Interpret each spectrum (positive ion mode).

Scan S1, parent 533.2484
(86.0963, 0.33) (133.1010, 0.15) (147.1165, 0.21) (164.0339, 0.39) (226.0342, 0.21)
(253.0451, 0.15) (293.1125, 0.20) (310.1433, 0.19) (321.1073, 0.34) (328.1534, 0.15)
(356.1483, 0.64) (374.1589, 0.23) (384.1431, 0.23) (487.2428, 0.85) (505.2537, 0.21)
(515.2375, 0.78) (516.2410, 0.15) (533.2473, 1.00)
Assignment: C27H37N2O9+; most likely C27H36N2O9 as [M+H]+. No structure assigned. tR 4.3 min.
Peak formulas, by exact mass: m/z 533.2473 C27H37N2O9+ (precursor) | m/z 515.2375 C27H35N2O8+ (loss of H2O) | m/z 505.2537 C26H37N2O8+ (loss of CO) | m/z 487.2428 C26H35N2O7+ (loss of CH2O2) | m/z 384.1431 C21H22NO6+ (loss of C6H15NO3) | m/z 374.1589 C20H24NO6+ (loss of C7H13NO3) | m/z 356.1483 C20H22NO5+ (loss of C7H15NO4) | m/z 328.1534 C19H22NO4+ | m/z 321.1073 C15H17N2O6+ | m/z 310.1433 C19H20NO3+ | m/z 293.1125 C14H17N2O5+ | m/z 253.0451 C10H9N2O6+ | m/z 226.0342 C9H8NO6+ | m/z 164.0339 C8H6NO3+ | m/z 86.0963 C5H12N+

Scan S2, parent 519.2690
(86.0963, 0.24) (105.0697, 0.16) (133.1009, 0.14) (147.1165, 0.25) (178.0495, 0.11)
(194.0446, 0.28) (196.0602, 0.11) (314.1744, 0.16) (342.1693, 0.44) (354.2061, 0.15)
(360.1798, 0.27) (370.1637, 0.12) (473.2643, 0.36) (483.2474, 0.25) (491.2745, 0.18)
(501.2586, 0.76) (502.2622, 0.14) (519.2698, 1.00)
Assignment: Ion formula probably C27H39N2O8+. tR 4.4 min.
Peak formulas, by exact mass: m/z 519.2698 C27H39N2O8+ (precursor) | m/z 501.2586 C27H37N2O7+ (loss of H2O) | m/z 491.2745 C26H39N2O7+ (loss of CO) | m/z 483.2474 C27H35N2O6+ (loss of 2 H2O) | m/z 473.2643 C26H37N2O6+ (loss of CH2O2) | m/z 370.1637 C21H24NO5+ (loss of C6H15NO3) | m/z 360.1798 C20H26NO5+ (loss of C7H13NO3) | m/z 354.2061 C22H28NO3+ (loss of C5H11NO5) | m/z 342.1693 C20H24NO4+ (loss of C7H15NO4) | m/z 314.1744 C19H24NO3+ | m/z 196.0602 C9H10NO4+ | m/z 194.0446 C9H8NO4+ | m/z 178.0495 C9H8NO3+ | m/z 105.0697 C8H9+ | m/z 86.0963 C5H12N+

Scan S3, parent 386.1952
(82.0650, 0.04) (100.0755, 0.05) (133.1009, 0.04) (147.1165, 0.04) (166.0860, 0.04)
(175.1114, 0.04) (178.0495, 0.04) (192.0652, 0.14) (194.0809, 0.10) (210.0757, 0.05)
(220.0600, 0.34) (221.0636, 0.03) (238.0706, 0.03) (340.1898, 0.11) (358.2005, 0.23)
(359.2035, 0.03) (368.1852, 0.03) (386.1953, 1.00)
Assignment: Ion formula C22H28NO5+; adduct and structure open. tR 4.4 min.
Peak formulas, by exact mass: m/z 386.1953 C22H28NO5+ (precursor) | m/z 368.1852 C22H26NO4+ (loss of H2O) | m/z 358.2005 C21H28NO4+ (loss of CO) | m/z 340.1898 C21H26NO3+ (loss of CH2O2) | m/z 238.0706 C11H12NO5+ (loss of C11H16) | m/z 220.0600 C11H10NO4+ (loss of C11H18O) | m/z 210.0757 C10H12NO4+ (loss of C12H16O) | m/z 194.0809 C10H12NO3+ (loss of C12H16O2) | m/z 192.0652 C10H10NO3+ (loss of C12H18O2) | m/z 178.0495 C9H8NO3+ | m/z 175.1114 C12H15O+ | m/z 166.0860 C9H12NO2+ | m/z 100.0755 C5H10NO+ | m/z 82.0650 C5H8N+

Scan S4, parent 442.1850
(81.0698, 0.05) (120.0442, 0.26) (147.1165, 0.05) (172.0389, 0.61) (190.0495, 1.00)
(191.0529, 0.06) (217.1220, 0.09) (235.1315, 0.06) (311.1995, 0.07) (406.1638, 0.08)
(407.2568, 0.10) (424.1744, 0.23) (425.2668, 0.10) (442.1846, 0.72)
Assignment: C24H28NO7+; most likely C24H27NO7 as [M+H]+. No structure assigned. tR 4.4 min.
Peak formulas, by exact mass: m/z 442.1846 C24H28NO7+ (precursor) | m/z 424.1744 C24H26NO6+ (loss of H2O) | m/z 406.1638 C24H24NO5+ (loss of 2 H2O) | m/z 311.1995 C21H27O2+ (loss of C3HNO5) | m/z 235.1315 C14H19O3+ | m/z 217.1220 C14H17O2+ | m/z 190.0495 C10H8NO3+ | m/z 172.0389 C10H6NO2+ | m/z 120.0442 C7H6NO+ | m/z 81.0698 C6H9+

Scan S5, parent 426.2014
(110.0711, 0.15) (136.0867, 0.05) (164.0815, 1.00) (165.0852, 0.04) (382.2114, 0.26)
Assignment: Best formula C23H27N3O5 as [M+H]+; not identified further. tR 4.5 min.
Peak formulas, by exact mass: m/z 382.2114 C22H28N3O3+ (loss of CO2) | m/z 164.0815 C8H10N3O+ | m/z 136.0867 C7H10N3+ | m/z 110.0711 C5H8N3+

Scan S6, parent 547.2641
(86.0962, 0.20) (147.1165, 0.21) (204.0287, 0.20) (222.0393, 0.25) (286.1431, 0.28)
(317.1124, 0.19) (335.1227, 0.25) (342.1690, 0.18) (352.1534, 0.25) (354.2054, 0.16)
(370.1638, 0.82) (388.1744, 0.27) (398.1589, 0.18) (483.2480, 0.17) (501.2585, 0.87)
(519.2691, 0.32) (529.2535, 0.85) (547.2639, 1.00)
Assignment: Ion formula probably C28H39N2O9+. tR 4.5 min.
Peak formulas, by exact mass: m/z 547.2639 C28H39N2O9+ (precursor) | m/z 529.2535 C28H37N2O8+ (loss of H2O) | m/z 519.2691 C27H39N2O8+ (loss of CO) | m/z 501.2585 C27H37N2O7+ (loss of CH2O2) | m/z 483.2480 C27H35N2O6+ (loss of CH2O2 + H2O) | m/z 398.1589 C22H24NO6+ (loss of C6H15NO3) | m/z 388.1744 C21H26NO6+ (loss of C7H13NO3) | m/z 370.1638 C21H24NO5+ (loss of C7H15NO4) | m/z 354.2054 C22H28NO3+ (loss of C6H11NO6) | m/z 352.1534 C21H22NO4+ (loss of C7H17NO5) | m/z 342.1690 C20H24NO4+ | m/z 335.1227 C16H19N2O6+ | m/z 317.1124 C16H17N2O5+ | m/z 286.1431 C17H20NO3+ | m/z 222.0393 C10H8NO5+ | m/z 204.0287 C10H6NO4+ | m/z 86.0962 C5H12N+

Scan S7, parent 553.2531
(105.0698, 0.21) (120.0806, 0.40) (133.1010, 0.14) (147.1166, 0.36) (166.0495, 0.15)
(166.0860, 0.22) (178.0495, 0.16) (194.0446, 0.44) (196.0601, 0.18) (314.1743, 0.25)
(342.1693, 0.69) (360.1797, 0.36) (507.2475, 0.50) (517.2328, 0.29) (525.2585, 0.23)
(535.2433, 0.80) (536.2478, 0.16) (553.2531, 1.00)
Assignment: C30H37N2O8+; most likely C30H36N2O8 as [M+H]+. No structure assigned. Likely class: Carboxylic acids and derivatives. tR 4.5 min.
Peak formulas, by exact mass: m/z 553.2531 C30H37N2O8+ (precursor) | m/z 535.2433 C30H35N2O7+ (loss of H2O) | m/z 525.2585 C29H37N2O7+ (loss of CO) | m/z 517.2328 C30H33N2O6+ (loss of 2 H2O) | m/z 507.2475 C29H35N2O6+ (loss of CH2O2) | m/z 360.1797 C20H26NO5+ (loss of C10H11NO3) | m/z 342.1693 C20H24NO4+ | m/z 314.1743 C19H24NO3+ | m/z 196.0601 C9H10NO4+ | m/z 194.0446 C9H8NO4+ | m/z 178.0495 C9H8NO3+ | m/z 166.0860 C9H12NO2+ | m/z 166.0495 C8H8NO3+ | m/z 120.0806 C8H10N+ | m/z 105.0698 C8H9+

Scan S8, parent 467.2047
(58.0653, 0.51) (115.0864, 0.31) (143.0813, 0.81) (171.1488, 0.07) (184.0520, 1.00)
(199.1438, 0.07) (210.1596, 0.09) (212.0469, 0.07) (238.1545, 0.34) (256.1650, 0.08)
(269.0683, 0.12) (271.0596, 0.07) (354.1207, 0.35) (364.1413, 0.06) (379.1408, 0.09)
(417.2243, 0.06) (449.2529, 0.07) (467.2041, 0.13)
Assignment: C22H32ClN4O5+; most likely C22H31ClN4O5 as [M+H]+. No structure assigned. Likely class: Carboxylic acids and derivatives. tR 4.5 min.
Peak formulas, by exact mass: m/z 467.2041 C22H32ClN4O5+ (precursor) | m/z 379.1408 C19H24ClN2O4+ (loss of C3H8N2O) | m/z 364.1413 C18H23ClN3O3+ (loss of C4H9NO2) | m/z 354.1207 C16H21ClN3O4+ (loss of C6H11NO) | m/z 271.0596 C10H12ClN4O3+ (loss of C12H20O2) | m/z 269.0683 C12H14ClN2O3+ (loss of C10H18N2O2) | m/z 256.1650 C12H22N3O3+ | m/z 238.1545 C12H20N3O2+ | m/z 212.0469 C10H11ClNO2+ | m/z 210.1596 C11H20N3O+ | m/z 199.1438 C10H19N2O2+ | m/z 184.0520 C9H11ClNO+ | m/z 171.1488 C9H19N2O+ | m/z 143.0813 C6H11N2O2+ | m/z 115.0864 C5H11N2O+ | m/z 58.0653 C3H8N+

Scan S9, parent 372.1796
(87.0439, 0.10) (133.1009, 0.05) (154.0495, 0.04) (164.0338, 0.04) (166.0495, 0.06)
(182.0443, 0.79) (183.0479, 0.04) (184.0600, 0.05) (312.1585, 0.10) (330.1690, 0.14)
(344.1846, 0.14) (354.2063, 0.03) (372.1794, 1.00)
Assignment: C21H26NO5+; most likely C21H25NO5 as [M+H]+. No structure assigned. Likely class: Pyrans. tR 4.5 min.
Peak formulas, by exact mass: m/z 372.1794 C21H26NO5+ (precursor) | m/z 344.1846 C20H26NO4+ (loss of CO) | m/z 330.1690 C19H24NO4+ (loss of C2H2O) | m/z 312.1585 C19H22NO3+ (loss of C2H4O2) | m/z 184.0600 C8H10NO4+ (loss of C13H16O) | m/z 182.0443 C8H8NO4+ (loss of C13H18O) | m/z 166.0495 C8H8NO3+ | m/z 164.0338 C8H6NO3+ | m/z 154.0495 C7H8NO3+ | m/z 87.0439 C4H7O2+

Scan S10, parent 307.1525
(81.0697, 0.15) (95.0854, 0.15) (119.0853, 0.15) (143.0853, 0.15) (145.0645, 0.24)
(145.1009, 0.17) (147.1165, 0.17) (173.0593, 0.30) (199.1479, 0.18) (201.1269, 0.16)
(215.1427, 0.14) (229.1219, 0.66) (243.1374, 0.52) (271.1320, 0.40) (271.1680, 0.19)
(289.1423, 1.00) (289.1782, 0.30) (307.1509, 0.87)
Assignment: Unknown. tR 4.5 min.

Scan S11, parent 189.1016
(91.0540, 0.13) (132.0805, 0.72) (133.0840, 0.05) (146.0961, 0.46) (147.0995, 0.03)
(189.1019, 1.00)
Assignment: Level 3: related to the [M+H]+ ion of Praziquanamine, O=C1CNCC2c3ccccc3CCN12, with -CH2 (-14.0157 Da). 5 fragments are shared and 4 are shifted. Likely C11H12N2O, observed as [M+H]+. The link is tentative. tR 4.6 min.
Peak formulas, by exact mass: m/z 189.1019 C11H13N2O+ (precursor) | m/z 146.0961 C10H12N+ (loss of HNCO) | m/z 132.0805 C9H10N+ (loss of C2H3NO) | m/z 91.0540 C7H7+ (loss of C4H6N2O)

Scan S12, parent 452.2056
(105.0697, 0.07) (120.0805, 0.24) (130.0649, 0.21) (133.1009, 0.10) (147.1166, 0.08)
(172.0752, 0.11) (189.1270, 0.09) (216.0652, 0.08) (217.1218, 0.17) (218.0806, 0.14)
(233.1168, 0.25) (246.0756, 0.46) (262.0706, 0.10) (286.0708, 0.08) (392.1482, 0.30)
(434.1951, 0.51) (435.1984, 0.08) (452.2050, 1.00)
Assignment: Ion formula C26H30NO6+; adduct and structure open. tR 4.7 min.
Peak formulas, by exact mass: m/z 452.2050 C26H30NO6+ (precursor) | m/z 434.1951 C26H28NO5+ (loss of H2O) | m/z 392.1482 C23H22NO5+ (loss of C3H8O) | m/z 286.0708 C15H12NO5+ (loss of C11H18O) | m/z 262.0706 C13H12NO5+ (loss of C13H18O) | m/z 246.0756 C13H12NO4+ | m/z 233.1168 C14H17O3+ | m/z 218.0806 C12H12NO3+ | m/z 217.1218 C14H17O2+ | m/z 216.0652 C12H10NO3+ | m/z 189.1270 C13H17O+ | m/z 172.0752 C11H10NO+ | m/z 130.0649 C9H8N+ | m/z 120.0805 C8H10N+ | m/z 105.0697 C8H9+

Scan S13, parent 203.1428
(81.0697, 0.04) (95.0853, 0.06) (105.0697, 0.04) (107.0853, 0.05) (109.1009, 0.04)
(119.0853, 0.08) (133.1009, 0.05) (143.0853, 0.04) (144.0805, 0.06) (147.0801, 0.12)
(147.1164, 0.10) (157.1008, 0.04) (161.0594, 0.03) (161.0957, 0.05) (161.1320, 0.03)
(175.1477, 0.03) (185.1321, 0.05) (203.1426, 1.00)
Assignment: Ion formula C14H19O+; adduct and structure open. tR 4.8 min.
Peak formulas, by exact mass: m/z 203.1426 C14H19O+ (precursor) | m/z 185.1321 C14H17+ (loss of H2O) | m/z 175.1477 C13H19+ (loss of CO) | m/z 161.1320 C12H17+ (loss of C2H2O) | m/z 161.0957 C11H13O+ (loss of C3H6) | m/z 157.1008 C12H13+ (loss of C2H6O) | m/z 147.0801 C10H11O+ (loss of C4H8) | m/z 143.0853 C11H11+ (loss of C3H8O) | m/z 119.0853 C9H11+ (loss of C5H8O) | m/z 109.1009 C8H13+ (loss of C6H6O) | m/z 107.0853 C8H11+ (loss of C6H8O) | m/z 105.0697 C8H9+ (loss of C6H10O) | m/z 95.0853 C7H11+ (loss of C7H8O) | m/z 81.0697 C6H9+ (loss of C8H10O)

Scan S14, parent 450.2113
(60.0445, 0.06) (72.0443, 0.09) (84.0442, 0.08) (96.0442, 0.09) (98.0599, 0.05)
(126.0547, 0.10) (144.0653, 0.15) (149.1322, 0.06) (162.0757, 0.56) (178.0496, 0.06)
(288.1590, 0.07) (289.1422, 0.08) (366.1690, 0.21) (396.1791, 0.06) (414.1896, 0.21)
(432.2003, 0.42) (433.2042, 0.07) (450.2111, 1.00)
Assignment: Ion formula C23H32NO8+; adduct and structure open. tR 4.8 min.
Peak formulas, by exact mass: m/z 450.2111 C23H32NO8+ (precursor) | m/z 432.2003 C23H30NO7+ (loss of H2O) | m/z 414.1896 C23H28NO6+ (loss of 2 H2O) | m/z 396.1791 C23H26NO5+ (loss of 3 H2O) | m/z 366.1690 C22H24NO4+ (loss of CH8O4) | m/z 289.1422 C17H21O4+ (loss of C6H11NO4) | m/z 288.1590 C17H22NO3+ (loss of C6H10O5) | m/z 178.0496 C9H8NO3+ | m/z 162.0757 C6H12NO4+ | m/z 149.1322 C11H17+ | m/z 144.0653 C6H10NO3+ | m/z 126.0547 C6H8NO2+ | m/z 98.0599 C5H8NO+ | m/z 96.0442 C5H6NO+ | m/z 84.0442 C4H6NO+ | m/z 72.0443 C3H6NO+ | m/z 60.0445 C2H6NO+

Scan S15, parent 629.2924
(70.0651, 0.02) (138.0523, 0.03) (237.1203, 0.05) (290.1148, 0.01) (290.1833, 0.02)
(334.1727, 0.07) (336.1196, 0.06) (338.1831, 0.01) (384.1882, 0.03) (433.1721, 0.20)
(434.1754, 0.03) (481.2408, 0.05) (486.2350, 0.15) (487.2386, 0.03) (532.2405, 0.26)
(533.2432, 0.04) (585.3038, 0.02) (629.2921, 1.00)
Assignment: C33H42N4NaO7+; most likely C33H42N4O7 as [M+Na]+. No structure assigned. Likely class: Carboxylic acids and derivatives. tR 4.9 min.
Peak formulas, by exact mass: m/z 629.2921 C33H42N4NaO7+ (precursor) | m/z 585.3038 C32H42N4NaO5+ (loss of CO2) | m/z 532.2405 C28H35N3NaO6+ (loss of C5H7NO) | m/z 486.2350 C27H33N3NaO4+ (loss of C6H9NO3) | m/z 481.2408 C24H34N4NaO5+ (loss of C9H8O2) | m/z 384.1882 C19H27N3NaO4+ | m/z 338.1831 C18H25N3NaO2+ | m/z 336.1196 C18H19NNaO4+ | m/z 334.1727 C15H25N3NaO4+ | m/z 290.1833 C14H25N3NaO2+ | m/z 290.1148 C17H17NNaO2+ | m/z 237.1203 C10H18N2NaO3+ | m/z 138.0523 C5H9NNaO2+ | m/z 70.0651 C4H8N+

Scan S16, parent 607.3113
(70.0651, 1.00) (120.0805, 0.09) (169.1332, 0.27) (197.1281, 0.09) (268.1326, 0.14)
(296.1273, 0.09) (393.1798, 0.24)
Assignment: C33H43N4O7+; most likely C33H42N4O7 as [M+H]+. No structure assigned. Likely class: Carboxylic acids and derivatives. This ion alone may not settle the call. tR 4.9 min.
Peak formulas, by exact mass: m/z 393.1798 C23H25N2O4+ | m/z 296.1273 C18H18NO3+ | m/z 268.1326 C17H18NO2+ | m/z 197.1281 C10H17N2O2+ | m/z 169.1332 C9H17N2O+ | m/z 120.0805 C8H10N+ | m/z 70.0651 C4H8N+

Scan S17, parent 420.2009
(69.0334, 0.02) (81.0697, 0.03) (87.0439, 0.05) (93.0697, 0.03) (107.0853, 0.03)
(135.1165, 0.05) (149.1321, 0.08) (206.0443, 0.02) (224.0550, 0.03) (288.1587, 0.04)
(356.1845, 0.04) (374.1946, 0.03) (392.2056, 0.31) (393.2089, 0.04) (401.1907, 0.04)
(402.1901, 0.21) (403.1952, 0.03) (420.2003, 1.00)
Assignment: C22H30NO7+; most likely C22H29NO7 as [M+H]+. No structure assigned. tR 4.9 min.
Peak formulas, by exact mass: m/z 420.2003 C22H30NO7+ (precursor) | m/z 402.1901 C22H28NO6+ (loss of H2O) | m/z 392.2056 C21H30NO6+ (loss of CO) | m/z 374.1946 C21H28NO5+ (loss of CH2O2) | m/z 356.1845 C21H26NO4+ (loss of CH2O2 + H2O) | m/z 288.1587 C17H22NO3+ (loss of C5H8O4) | m/z 224.0550 C10H10NO5+ (loss of C12H20O2) | m/z 206.0443 C10H8NO4+ | m/z 149.1321 C11H17+ | m/z 135.1165 C10H15+ | m/z 107.0853 C8H11+ | m/z 93.0697 C7H9+ | m/z 87.0439 C4H7O2+ | m/z 81.0697 C6H9+ | m/z 69.0334 C4H5O+

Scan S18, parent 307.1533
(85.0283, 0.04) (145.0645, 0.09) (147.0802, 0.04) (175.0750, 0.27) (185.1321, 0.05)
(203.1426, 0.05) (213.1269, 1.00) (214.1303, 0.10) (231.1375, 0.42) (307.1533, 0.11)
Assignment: C17H23O5+; most likely C17H22O5 as [M+H]+. No structure assigned. tR 4.9 min.
Peak formulas, by exact mass: m/z 307.1533 C17H23O5+ (precursor) | m/z 231.1375 C15H19O2+ (loss of C2H4O3) | m/z 213.1269 C15H17O+ (loss of C2H6O4) | m/z 203.1426 C14H19O+ (loss of C3H4O4) | m/z 185.1321 C14H17+ (loss of C3H6O5) | m/z 175.0750 C11H11O2+ (loss of C6H12O3) | m/z 147.0802 C10H11O+ (loss of C7H12O4) | m/z 145.0645 C10H9O+ (loss of C7H14O4) | m/z 85.0283 C4H5O2+

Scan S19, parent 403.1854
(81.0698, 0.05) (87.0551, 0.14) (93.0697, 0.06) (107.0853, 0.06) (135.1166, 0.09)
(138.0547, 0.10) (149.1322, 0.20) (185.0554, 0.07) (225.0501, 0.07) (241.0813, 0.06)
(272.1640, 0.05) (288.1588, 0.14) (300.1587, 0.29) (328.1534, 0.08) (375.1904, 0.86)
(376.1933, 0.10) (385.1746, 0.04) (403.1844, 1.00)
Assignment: C21H27N2O6+; most likely C21H26N2O6 as [M+H]+. No structure assigned. tR 4.9 min.
Peak formulas, by exact mass: m/z 403.1844 C21H27N2O6+ (precursor) | m/z 385.1746 C21H25N2O5+ (loss of H2O) | m/z 375.1904 C20H27N2O5+ (loss of CO) | m/z 328.1534 C19H22NO4+ (loss of C2H5NO2) | m/z 300.1587 C18H22NO3+ (loss of C3H5NO3) | m/z 288.1588 C17H22NO3+ (loss of C4H5NO3) | m/z 272.1640 C17H22NO2+ (loss of C4H5NO4) | m/z 241.0813 C10H13N2O5+ (loss of C11H14O) | m/z 225.0501 C9H9N2O5+ (loss of C12H18O) | m/z 185.0554 C7H9N2O4+ | m/z 149.1322 C11H17+ | m/z 138.0547 C7H8NO2+ | m/z 135.1166 C10H15+ | m/z 107.0853 C8H11+ | m/z 93.0697 C7H9+ | m/z 87.0551 C3H7N2O+ | m/z 81.0698 C6H9+

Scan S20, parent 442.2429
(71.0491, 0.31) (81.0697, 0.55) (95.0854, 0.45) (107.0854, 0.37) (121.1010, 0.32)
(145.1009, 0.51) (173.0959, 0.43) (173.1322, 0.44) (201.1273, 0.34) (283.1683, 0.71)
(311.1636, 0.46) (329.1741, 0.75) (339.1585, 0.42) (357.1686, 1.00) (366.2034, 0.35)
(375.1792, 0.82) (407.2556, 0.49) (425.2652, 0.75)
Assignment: C22H36NO8+; most likely C22H32O8 as [M+NH4]+. No structure assigned. tR 4.9 min.
Peak formulas, by exact mass: m/z 375.1792 C21H27O6+ (loss of CH9NO2) | m/z 366.2034 C20H30O6+• | m/z 357.1686 C21H25O5+ (loss of CH11NO3) | m/z 339.1585 C21H23O4+ (loss of CH13NO4) | m/z 329.1741 C20H25O4+ (loss of C2H11NO4) | m/z 311.1636 C20H23O3+ (loss of C2H13NO5) | m/z 283.1683 C19H23O2+ (loss of C3H13NO6) | m/z 201.1273 C14H17O+ | m/z 173.1322 C13H17+ | m/z 173.0959 C12H13O+ | m/z 145.1009 C11H13+ | m/z 107.0854 C8H11+ | m/z 95.0854 C7H11+ | m/z 81.0697 C6H9+ | m/z 71.0491 C4H7O+
Candidates for C22H32O8 [M+NH4]+, with the chance of each: Phoxalone, COC1C(O)C(O)C2OC1(O)CCC(=O)OC(c1ccccc1)C(O)C(C)CC2C (0.20) | not listed (0.80)

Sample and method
Organism or sample type: Alternaria
Instrument: Q Exactive
Study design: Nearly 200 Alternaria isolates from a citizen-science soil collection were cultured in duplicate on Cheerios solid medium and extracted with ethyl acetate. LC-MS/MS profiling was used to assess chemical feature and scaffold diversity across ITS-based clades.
Material: fungal culture extract
Extract: ethyl acetate
Time: 3 weeks
Method: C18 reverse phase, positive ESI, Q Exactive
Study: Chemical and Genetic Fungal Diversity
Tags: LCMS, ALTERNARIA
